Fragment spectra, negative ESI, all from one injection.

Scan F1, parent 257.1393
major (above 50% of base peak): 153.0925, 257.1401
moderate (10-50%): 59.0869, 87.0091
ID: Ion formula C13H21O5-; adduct and structure open. Retention 710 s. CE 30.
Assigned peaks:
- 257.1401 = C13H21O5- precursor
- 153.0925 = C9H13O2- loss of C4H8O3
- 87.0091 = C3H3O3- loss of C10H18O2
- 59.0869 = C4H11- loss of C9H10O5

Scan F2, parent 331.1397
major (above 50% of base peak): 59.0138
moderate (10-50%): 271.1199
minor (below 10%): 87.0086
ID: Ion formula C15H23O8-; adduct and structure open. Retention 711 s. CE 30.
Assigned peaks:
- 87.0086 = C3H3O3-
- 59.0138 = C2H3O2-

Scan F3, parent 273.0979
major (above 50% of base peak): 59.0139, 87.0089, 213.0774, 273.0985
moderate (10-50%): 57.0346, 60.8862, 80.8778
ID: Ion formula C12H17O7-; adduct and structure open. Retention 711 s. CE 30.
Assigned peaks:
- 273.0985 = C12H17O7- precursor
- 213.0774 = C10H13O5- loss of C2H4O2
- 87.0089 = C3H3O3- loss of C9H14O4
- 59.0139 = C2H3O2-
- 57.0346 = C3H5O-

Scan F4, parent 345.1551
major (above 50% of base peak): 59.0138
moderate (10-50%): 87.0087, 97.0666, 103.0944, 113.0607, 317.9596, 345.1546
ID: Ion formula C16H25O8-; adduct and structure open. Retention 711 s. CE 30.
Assigned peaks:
- 345.1546 = C16H25O8- precursor
- 113.0607 = C6H9O2-
- 97.0666 = C6H9O-
- 87.0087 = C3H3O3-
- 59.0138 = C2H3O2-

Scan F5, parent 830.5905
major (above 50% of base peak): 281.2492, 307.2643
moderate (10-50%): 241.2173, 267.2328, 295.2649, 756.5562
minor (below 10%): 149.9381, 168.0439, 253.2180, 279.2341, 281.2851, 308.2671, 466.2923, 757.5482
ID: phosphatidylcholine; PC 35:2; C43H82NO8P; [M+CH3COO]-. Retention 711 s. CE 30.
Assigned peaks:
- 756.5562 = C42H79NO8P- loss of C3H6O2
- 307.2643 = C20H35O2-
- 295.2649 = C19H35O2-
- 281.2851 = C19H37O-
- 281.2492 = C18H33O2-
- 267.2328 = C17H31O2-
- 253.2180 = C16H29O2-
- 241.2173 = C15H29O2-
- 168.0439 = C4H11NO4P-

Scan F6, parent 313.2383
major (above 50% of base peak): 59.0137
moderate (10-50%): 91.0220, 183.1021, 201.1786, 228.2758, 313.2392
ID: Ion formula C18H33O4-; adduct and structure open. Retention 711 s. CE 30.
Assigned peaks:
- 313.2392 = C18H33O4- precursor
- 183.1021 = C10H15O3- loss of C8H18O
- 59.0137 = C2H3O2-

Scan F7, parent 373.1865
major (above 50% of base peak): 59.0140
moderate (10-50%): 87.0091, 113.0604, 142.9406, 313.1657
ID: Ion formula C18H29O8-; adduct and structure open. Retention 712 s. CE 30.
Assigned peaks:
- 313.1657 = C16H25O6- loss of C2H4O2
- 113.0604 = C6H9O2-
- 87.0091 = C3H3O3-
- 59.0140 = C2H3O2-

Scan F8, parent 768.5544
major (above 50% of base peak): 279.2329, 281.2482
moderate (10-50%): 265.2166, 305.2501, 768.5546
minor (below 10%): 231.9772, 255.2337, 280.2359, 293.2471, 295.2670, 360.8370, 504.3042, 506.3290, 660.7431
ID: C43H79NO8P-; most likely C43H80NO8P as [M-H]-. No structure assigned. Class: Glycerophospholipids. Retention 712 s. CE 30.
Assigned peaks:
- 768.5546 = C43H79NO8P- precursor
- 281.2482 = C18H33O2-
- 279.2329 = C18H31O2-
- 265.2166 = C17H29O2-
- 255.2337 = C16H31O2-
Structure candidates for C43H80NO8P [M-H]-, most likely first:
- 14% PE-NMe2(18:2(9Z,12Z)/18:1(9Z)), CCCCCC=CCC=CCCCCCCCC(=O)OCC(COP(=O)(O)OCCN(C)C)OC(=O)CCCCCCCC=CCCCCCCCC
- 3% PE-NMe2(18:1(9Z)/18:2(9Z,12Z)), CCCCCC=CCC=CCCCCCCCC(=O)OC(COC(=O)CCCCCCCC=CCCCCCCCC)COP(=O)(O)OCCN(C)C
- 83% not listed

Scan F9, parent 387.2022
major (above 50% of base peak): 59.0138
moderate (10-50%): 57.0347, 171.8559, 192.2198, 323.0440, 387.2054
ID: Ion formula C19H31O8-; adduct and structure open. Retention 712 s. CE 30.
Assigned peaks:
- 387.2054 = C19H31O8- precursor
- 59.0138 = C2H3O2-
- 57.0347 = C3H5O-

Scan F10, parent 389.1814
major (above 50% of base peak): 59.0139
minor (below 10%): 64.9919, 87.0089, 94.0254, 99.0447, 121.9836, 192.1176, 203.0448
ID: Ion formula C18H29O9-; adduct and structure open. Retention 712 s. CE 30.
Assigned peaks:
- 99.0447 = C5H7O2-
- 87.0089 = C3H3O3-
- 59.0139 = C2H3O2-

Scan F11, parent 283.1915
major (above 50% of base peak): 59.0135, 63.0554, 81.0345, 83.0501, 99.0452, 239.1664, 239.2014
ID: Ion formula C16H27O4-; adduct and structure open. Retention 712 s. CE 30.
Assigned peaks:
- 239.2014 = C15H27O2- loss of CO2
- 99.0452 = C5H7O2- loss of C11H20O2
- 83.0501 = C5H7O-
- 81.0345 = C5H5O-
- 59.0135 = C2H3O2-

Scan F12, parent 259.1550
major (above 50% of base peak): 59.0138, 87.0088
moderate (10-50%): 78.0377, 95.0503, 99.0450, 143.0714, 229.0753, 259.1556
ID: Ion formula C13H23O5-; adduct and structure open. Retention 712 s. CE 30.
Assigned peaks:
- 259.1556 = C13H23O5- precursor
- 143.0714 = C7H11O3- loss of C6H12O2
- 99.0450 = C5H7O2- loss of C8H16O3
- 95.0503 = C6H7O- loss of C7H16O4
- 87.0088 = C3H3O3- loss of C10H20O2
- 59.0138 = C2H3O2-

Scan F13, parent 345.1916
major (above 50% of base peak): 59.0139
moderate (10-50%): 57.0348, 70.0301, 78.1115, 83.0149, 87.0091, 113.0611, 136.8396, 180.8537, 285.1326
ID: Ion formula C17H29O7-; adduct and structure open. Retention 712 s. CE 30.
Assigned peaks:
- 113.0611 = C6H9O2-
- 87.0091 = C3H3O3-
- 59.0139 = C2H3O2-
- 57.0348 = C3H5O-

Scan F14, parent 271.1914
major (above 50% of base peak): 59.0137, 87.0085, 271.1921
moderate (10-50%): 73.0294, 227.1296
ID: Ion formula C15H27O4-; adduct and structure open. Retention 713 s. CE 30.
Assigned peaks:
- 271.1921 = C15H27O4- precursor
- 227.1296 = C12H19O4- loss of C3H8
- 87.0085 = C3H3O3- loss of C12H24O
- 73.0294 = C3H5O2- loss of C12H22O2
- 59.0137 = C2H3O2-

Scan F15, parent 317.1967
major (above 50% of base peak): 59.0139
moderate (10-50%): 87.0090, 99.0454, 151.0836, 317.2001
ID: Ion formula C16H29O6-; adduct and structure open. Retention 713 s. CE 30.
Assigned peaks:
- 317.2001 = C16H29O6- precursor
- 99.0454 = C5H7O2-
- 87.0090 = C3H3O3-
- 59.0139 = C2H3O2-

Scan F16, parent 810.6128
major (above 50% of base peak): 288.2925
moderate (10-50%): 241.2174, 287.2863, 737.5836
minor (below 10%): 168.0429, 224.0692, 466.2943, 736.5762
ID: Unknown. Retention 713 s. CE 30.

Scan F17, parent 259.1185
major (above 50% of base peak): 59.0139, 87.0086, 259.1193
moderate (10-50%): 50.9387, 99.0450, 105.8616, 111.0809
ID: Ion formula C12H19O6-; adduct and structure open. Retention 713 s. CE 30.
Assigned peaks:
- 259.1193 = C12H19O6- precursor
- 111.0809 = C7H11O- loss of C5H8O5
- 99.0450 = C5H7O2- loss of C7H12O4
- 87.0086 = C3H3O3- loss of C9H16O3
- 59.0139 = C2H3O2-

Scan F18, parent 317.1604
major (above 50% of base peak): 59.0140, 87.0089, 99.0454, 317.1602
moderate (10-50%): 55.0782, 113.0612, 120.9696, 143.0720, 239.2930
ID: Ion formula C15H25O7-; adduct and structure open. Retention 713 s. CE 30.
Assigned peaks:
- 317.1602 = C15H25O7- precursor
- 143.0720 = C7H11O3- loss of C8H14O4
- 113.0612 = C6H9O2-
- 99.0454 = C5H7O2-
- 87.0089 = C3H3O3-
- 59.0140 = C2H3O2-

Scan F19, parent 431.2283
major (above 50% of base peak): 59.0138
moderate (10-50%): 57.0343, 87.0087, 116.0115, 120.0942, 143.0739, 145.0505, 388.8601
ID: Tentative composition C21H35O9-. Retention 713 s. CE 30.
Assigned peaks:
- 145.0505 = C6H9O4-
- 120.0942 = C9H12-•
- 87.0087 = C3H3O3-
- 59.0138 = C2H3O2-
- 57.0343 = C3H5O-

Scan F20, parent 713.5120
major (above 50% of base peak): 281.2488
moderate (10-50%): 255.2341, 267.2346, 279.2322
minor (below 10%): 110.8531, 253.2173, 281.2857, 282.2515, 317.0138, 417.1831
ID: C40H74O8P-; most likely C40H75O8P as [M-H]-. No structure assigned. Class: Glycerophospholipids. Retention 714 s. CE 30.
Assigned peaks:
- 281.2857 = C19H37O-
- 281.2488 = C18H33O2-
- 279.2322 = C18H31O2-
- 253.2173 = C16H29O2-
Structure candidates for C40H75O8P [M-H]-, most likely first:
- 14% CCCCCCCCC=CCCCCCCCC(=O)OCC(COP(=O)(O)OC)OC(=O)CCCCCCCC=CCCCCCCCC
- 3% CCCCCCCC=CCCCCCCCC(=O)OC(COC(=O)CCCCCCCC=CCCCCCCCC)COP(=O)(O)OCC (in silico)
- 83% not listed

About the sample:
Source: Caenorhabditis elegans
Mass spectrometer: Thermo Orbitrap ID-X Tribrid
Preparation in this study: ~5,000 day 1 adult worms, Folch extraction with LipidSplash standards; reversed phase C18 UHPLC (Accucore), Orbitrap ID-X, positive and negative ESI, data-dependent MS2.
Sample metadata: genotype: osm-8(dr170) ptr-23(dr180) double mutant; medium: NGM plates with OP50, 51 mM NaCl; method: negative mode lipidomics, C18; material: whole worms (day 1 adults); time: day 1 adult
Study: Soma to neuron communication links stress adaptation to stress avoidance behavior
